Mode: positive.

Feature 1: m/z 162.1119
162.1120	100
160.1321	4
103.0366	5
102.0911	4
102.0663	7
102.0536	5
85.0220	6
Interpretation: Composition C7H16NO3+; not identified further. Estimated probability 0.98. Elutes at 0.3 min.
Peaks:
  102.0536 C4H8NO2+ (loss of C3H8O)
  102.0911 C5H12NO+ (loss of C2H4O2)
  162.1120 precursor

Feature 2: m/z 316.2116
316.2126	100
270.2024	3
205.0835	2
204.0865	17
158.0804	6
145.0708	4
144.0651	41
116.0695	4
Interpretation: C16H30NO5+; most likely C16H29NO5 as [M+H]+. No structure assigned. Estimated probability 0.97. Elutes at 2.6 min.
Peaks:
  116.0695 C5H10NO2+
  144.0651 C6H10NO3+
  158.0804 C7H12NO3+
  204.0865 C8H14NO5+
  316.2126 precursor

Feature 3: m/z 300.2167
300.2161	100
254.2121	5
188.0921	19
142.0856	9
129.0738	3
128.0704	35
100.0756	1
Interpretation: C16H30NO4+; most likely C16H29NO4 as [M+H]+. No structure assigned. Class: Carboxylic acids and derivatives. Estimated probability 0.99. Elutes at 2.7 min.
Peaks:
  100.0756 C5H10NO+
  128.0704 C6H10NO2+
  142.0856 C7H12NO2+
  188.0921 C8H14NO4+
  254.2121 C15H28NO2+ (loss of CH2O2)
  300.2161 precursor
Candidates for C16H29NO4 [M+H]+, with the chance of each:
  4-(2-ethylhexoxy)-4-oxo-2-pyrrolidin-1-ylbutanoic acid, CCCCC(CC)COC(=O)CC(C(=O)O)N1CCCC1 22%
  CCCCC(CC)COC(=O)CCN1CCCC1C(=O)O (in silico) 8%
  none of these 70%

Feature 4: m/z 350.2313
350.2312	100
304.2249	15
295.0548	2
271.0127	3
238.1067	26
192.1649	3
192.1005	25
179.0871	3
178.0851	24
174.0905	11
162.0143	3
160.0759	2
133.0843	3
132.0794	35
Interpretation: C20H32NO4+; most likely C20H31NO4 as [M+H]+. No structure assigned. Class: Carboxylic acids and derivatives. Estimated probability 0.95. Elutes at 3.0 min.
Peaks:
  132.0794 C9H10N+
  160.0759 C10H10NO+
  174.0905 C11H12NO+
  178.0851 C10H12NO2+
  192.1005 C11H14NO2+
  238.1067 C12H16NO4+
  304.2249 C19H30NO2+ (loss of CH2O2)
  350.2312 precursor
Candidates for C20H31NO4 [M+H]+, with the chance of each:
  CCCCC(CC)COC(=O)CCNC(Cc1ccccc1)C(=O)O (in silico) 16%
  none of these 84%

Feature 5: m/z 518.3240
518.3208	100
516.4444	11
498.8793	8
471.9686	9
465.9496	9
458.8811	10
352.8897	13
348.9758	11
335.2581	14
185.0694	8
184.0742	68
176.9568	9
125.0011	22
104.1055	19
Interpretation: Fragments are those of a lysophosphatidylcholine. Mass fits LPC 18:3, C26H48NO7P, as [M+H]+. Double-bond position and branching are not determined. Elutes at 3.8 min.
Peaks:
  104.1055 C5H14NO+
  176.9568 C4H2O6P+
  184.0742 C12H10NO+
  335.2581 C21H35O3+
  518.3208 precursor

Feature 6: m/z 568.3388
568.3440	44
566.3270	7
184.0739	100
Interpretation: Composition C30H51NO7P+; not identified further. Estimated probability 0.99. Elutes at 4.0 min.
Peaks:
  184.0739 C12H10NO+

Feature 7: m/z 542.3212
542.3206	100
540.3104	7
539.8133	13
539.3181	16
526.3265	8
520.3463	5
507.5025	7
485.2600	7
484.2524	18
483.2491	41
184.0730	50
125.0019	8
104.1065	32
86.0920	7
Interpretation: Composition C26H50NNaO7P+; not identified further. Estimated probability 0.98. Elutes at 4.1 min.
Peaks:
  104.1065 C5H14NO+
  483.2491 C23H41NaO7P+ (loss of C3H9N)
  485.2600 C23H43NaO7P+ (loss of C3H7N)
  542.3206 precursor

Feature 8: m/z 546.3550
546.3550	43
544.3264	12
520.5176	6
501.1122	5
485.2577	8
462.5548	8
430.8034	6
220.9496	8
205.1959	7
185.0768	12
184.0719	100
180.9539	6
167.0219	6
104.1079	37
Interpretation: [M+H]+ of LPC 20:3, C28H52NO7P (rule-based lipid annotation). Elutes at 4.5 min.
Peaks:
  184.0719 C5H15NO4P+
  546.3550 precursor

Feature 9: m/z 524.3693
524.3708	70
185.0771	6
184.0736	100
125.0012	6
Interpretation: Composition C26H55NO7P+; not identified further. Estimated probability 1.00. Elutes at 5.2 min.

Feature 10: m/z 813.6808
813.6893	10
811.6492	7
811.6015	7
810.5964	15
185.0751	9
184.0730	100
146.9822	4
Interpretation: C47H94N2O6P+; most likely C47H93N2O6P as [M+H]+. No structure assigned. Estimated probability 0.94. Elutes at 10.6 min.
Peaks:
  184.0730 C5H15NO4P+
  813.6893 precursor

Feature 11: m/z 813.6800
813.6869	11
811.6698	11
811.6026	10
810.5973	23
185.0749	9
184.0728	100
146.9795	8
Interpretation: C47H94N2O6P+; most likely C47H93N2O6P as [M+H]+. No structure assigned. Estimated probability 0.93. Elutes at 11.0 min.
Peaks:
  184.0728 C5H15NO4P+
  813.6869 precursor

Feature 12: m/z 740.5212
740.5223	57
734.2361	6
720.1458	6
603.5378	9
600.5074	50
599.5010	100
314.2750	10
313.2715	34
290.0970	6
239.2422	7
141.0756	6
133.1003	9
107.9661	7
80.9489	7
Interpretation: Lipid: PE 36:4 (C41H74NO8P, [M+H]+). Elutes at 11.5 min.
Peaks:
  133.1003 C10H13+
  313.2715 C19H37O3+
  599.5010 C39H67O4+
  740.5223 precursor

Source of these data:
Sample origin: Mus musculus
Instrument: maXis
Health: autism spectrum disorder model
Title: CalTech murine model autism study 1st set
